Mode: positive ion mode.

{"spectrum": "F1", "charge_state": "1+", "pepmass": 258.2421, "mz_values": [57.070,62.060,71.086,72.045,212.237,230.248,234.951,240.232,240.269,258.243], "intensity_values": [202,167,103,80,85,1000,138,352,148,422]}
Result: C15H32NO2+; most likely C15H31NO2 as [M+H]+. No structure assigned. (p = 0.90). Retention 6.3 min.
Structure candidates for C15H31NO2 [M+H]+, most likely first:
  CCCCCCCCCCCCN(C=O)CCO (in silico), p=20%
  none of these, p=80%
Assigned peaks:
  57.070 = C4H9+
  62.060 = C2H8NO+ (C13H24O lost)
  71.086 = C5H11+ (C10H21NO2 lost)
  72.045 = C3H6NO+ (C12H26O lost)
  212.237 = C14H30N+ (CH2O2 lost)
  230.248 = C14H32NO+ (CO lost)
  240.232 = C15H30NO+ (H2O lost)
  258.243 = C15H32NO2+ precursor

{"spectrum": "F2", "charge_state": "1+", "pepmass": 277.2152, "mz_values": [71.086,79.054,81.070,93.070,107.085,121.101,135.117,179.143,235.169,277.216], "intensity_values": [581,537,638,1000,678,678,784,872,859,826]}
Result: Ion formula C18H29O2+; adduct and structure open. (p = 1.00). Retention 6.4 min.
Assigned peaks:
  71.086 = C5H11+
  79.054 = C6H7+ (C12H22O2 lost)
  81.070 = C6H9+ (C12H20O2 lost)
  93.070 = C7H9+ (C11H20O2 lost)
  107.085 = C8H11+ (C10H18O2 lost)
  121.101 = C9H13+ (C9H16O2 lost)
  135.117 = C10H15+ (C8H14O2 lost)
  179.143 = C12H19O+ (C6H10O lost)
  235.169 = C15H23O2+ (C3H6 lost)
  277.216 = C18H29O2+ precursor

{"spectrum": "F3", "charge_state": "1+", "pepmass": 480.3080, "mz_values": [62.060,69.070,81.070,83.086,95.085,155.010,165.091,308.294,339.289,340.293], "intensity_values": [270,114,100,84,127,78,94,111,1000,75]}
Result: lysophosphatidylethanolamine; LPE 18:1; C23H46NO7P; [M+H]+. Double-bond position and branching are not determined. Retention 6.3 min.
Assigned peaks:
  62.060 = C2H8NO+
  69.070 = C5H9+
  81.070 = C6H9+
  83.086 = C6H11+
  95.085 = C7H11+
  155.010 = C3H8O5P+
  165.091 = C10H13O2+
  308.294 = C20H38NO+ (C3H9O6P lost)
  339.289 = C21H39O3+ (C2H8NO4P lost)

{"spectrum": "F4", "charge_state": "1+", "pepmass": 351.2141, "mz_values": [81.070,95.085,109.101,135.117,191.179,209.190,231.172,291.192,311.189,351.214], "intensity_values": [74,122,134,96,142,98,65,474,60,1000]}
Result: C18H32NaO5+; most likely C18H32O5 as [M+Na]+. No structure assigned. (p = 0.96). Retention 6.3 min.
Assigned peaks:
  81.070 = C6H9+
  95.085 = C7H11+
  109.101 = C8H13+
  135.117 = C10H15+
  191.179 = C14H23+ (C4H9NaO5 lost)
  209.190 = C14H25O+ (C4H7NaO4 lost)
  231.172 = C14H24NaO+ (C4H8O4 lost)
  291.192 = C16H28NaO3+ (C2H4O2 lost)
  351.214 = C18H32NaO5+ precursor

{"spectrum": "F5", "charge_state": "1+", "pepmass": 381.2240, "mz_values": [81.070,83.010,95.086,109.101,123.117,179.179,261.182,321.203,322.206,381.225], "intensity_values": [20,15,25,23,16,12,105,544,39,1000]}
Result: C19H34NaO6+; most likely C19H34O6 as [M+Na]+. No structure assigned. (p = 0.99). Retention 6.4 min.
Assigned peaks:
  95.086 = C7H11+
  109.101 = C8H13+
  261.182 = C15H26NaO2+ (C4H8O4 lost)
  321.203 = C17H30NaO4+ (C2H4O2 lost)
  381.225 = C19H34NaO6+ precursor

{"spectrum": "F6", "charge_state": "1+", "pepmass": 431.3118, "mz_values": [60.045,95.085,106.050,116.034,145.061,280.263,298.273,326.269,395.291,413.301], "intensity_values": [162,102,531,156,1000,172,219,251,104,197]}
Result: C22H43N2O6+; most likely C22H42N2O6 as [M+H]+. No structure assigned. (p = 1.00). Retention 6.2 min.
Assigned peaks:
  60.045 = C2H6NO+
  95.085 = C7H11+
  106.050 = C3H8NO3+
  116.034 = C4H6NO3+
  145.061 = C5H9N2O3+
  280.263 = C18H34NO+ (C4H9NO5 lost)
  298.273 = C18H36NO2+ (C4H7NO4 lost)
  326.269 = C19H36NO3+ (C3H7NO3 lost)
  395.291 = C22H39N2O4+ (2 H2O lost)
  413.301 = C22H41N2O5+ (H2O lost)

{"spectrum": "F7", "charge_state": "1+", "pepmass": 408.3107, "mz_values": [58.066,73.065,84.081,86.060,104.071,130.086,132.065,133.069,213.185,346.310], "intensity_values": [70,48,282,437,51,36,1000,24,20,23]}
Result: Ion formula C24H42NO4+; adduct and structure open. (p = 1.00). Retention 6.3 min.
Assigned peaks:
  58.066 = C3H8N+
  73.065 = C4H9O+
  84.081 = C5H10N+
  86.060 = C4H8NO+
  104.071 = C4H10NO2+
  132.065 = C5H10NO3+

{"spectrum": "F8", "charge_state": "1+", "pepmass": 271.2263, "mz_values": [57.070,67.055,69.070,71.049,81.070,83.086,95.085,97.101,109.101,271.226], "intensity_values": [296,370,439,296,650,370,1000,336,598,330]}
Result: C16H31O3+; most likely C16H30O3 as [M+H]+. No structure assigned. (p = 0.92). Retention 6.2 min.
Assigned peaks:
  57.070 = C4H9+
  67.055 = C5H7+
  69.070 = C5H9+
  71.049 = C4H7O+
  81.070 = C6H9+ (C10H22O3 lost)
  83.086 = C6H11+ (C10H20O3 lost)
  95.085 = C7H11+ (C9H20O3 lost)
  97.101 = C7H13+ (C9H18O3 lost)
  109.101 = C8H13+ (C8H18O3 lost)
  271.226 = C16H31O3+ precursor

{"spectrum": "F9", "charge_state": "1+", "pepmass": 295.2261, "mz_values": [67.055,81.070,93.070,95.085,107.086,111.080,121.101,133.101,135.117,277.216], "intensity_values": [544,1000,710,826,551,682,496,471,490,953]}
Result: Ion formula C18H31O3+; adduct and structure open. (p = 1.00). Retention 6.3 min.
Assigned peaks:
  67.055 = C5H7+
  81.070 = C6H9+
  93.070 = C7H9+
  95.085 = C7H11+
  107.086 = C8H11+ (C10H20O3 lost)
  111.080 = C7H11O+ (C11H20O2 lost)
  121.101 = C9H13+ (C9H18O3 lost)
  135.117 = C10H15+ (C8H16O3 lost)
  277.216 = C18H29O2+ (H2O lost)

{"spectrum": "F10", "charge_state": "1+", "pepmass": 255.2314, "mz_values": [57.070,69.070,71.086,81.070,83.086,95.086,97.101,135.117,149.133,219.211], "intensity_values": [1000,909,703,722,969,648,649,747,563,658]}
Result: Ion formula C16H31O2+; adduct and structure open. (p = 1.00). Retention 6.3 min.
Assigned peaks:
  57.070 = C4H9+ (C12H22O2 lost)
  69.070 = C5H9+ (C11H22O2 lost)
  71.086 = C5H11+ (C11H20O2 lost)
  81.070 = C6H9+ (C10H22O2 lost)
  83.086 = C6H11+ (C10H20O2 lost)
  95.086 = C7H11+ (C9H20O2 lost)
  97.101 = C7H13+ (C9H18O2 lost)
  135.117 = C10H15+ (C6H16O2 lost)
  219.211 = C16H27+ (2 H2O lost)

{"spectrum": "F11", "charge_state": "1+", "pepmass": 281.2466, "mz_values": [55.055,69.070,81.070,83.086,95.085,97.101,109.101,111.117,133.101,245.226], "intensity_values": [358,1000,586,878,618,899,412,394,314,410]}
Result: Ion formula C18H33O2+; adduct and structure open. Class: Fatty Acyls. (p = 1.00). Retention 6.4 min.
Assigned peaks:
  55.055 = C4H7+
  69.070 = C5H9+
  81.070 = C6H9+
  83.086 = C6H11+ (C12H22O2 lost)
  95.085 = C7H11+ (C11H22O2 lost)
  97.101 = C7H13+ (C11H20O2 lost)
  109.101 = C8H13+ (C10H20O2 lost)
  111.117 = C8H15+ (C10H18O2 lost)
  245.226 = C18H29+ (2 H2O lost)

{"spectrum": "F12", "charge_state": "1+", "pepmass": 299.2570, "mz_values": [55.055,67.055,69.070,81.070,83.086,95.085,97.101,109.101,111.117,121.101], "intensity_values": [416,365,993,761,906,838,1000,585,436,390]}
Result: Ion formula C18H35O3+; adduct and structure open. (p = 1.00). Retention 6.4 min.
Assigned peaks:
  55.055 = C4H7+
  67.055 = C5H7+
  69.070 = C5H9+
  81.070 = C6H9+
  83.086 = C6H11+
  95.085 = C7H11+
  97.101 = C7H13+
  109.101 = C8H13+ (C10H22O3 lost)
  111.117 = C8H15+ (C10H20O3 lost)
  121.101 = C9H13+ (C9H22O3 lost)

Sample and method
Organism: Homo sapiens
Instrument: Q Exactive
Study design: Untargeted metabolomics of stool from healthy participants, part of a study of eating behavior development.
Material: stool
Method: C18 RP-UHPLC, Q Exactive, positive mode
Extract: ethanol-water (9:1)
Clinical group: healthy
Title: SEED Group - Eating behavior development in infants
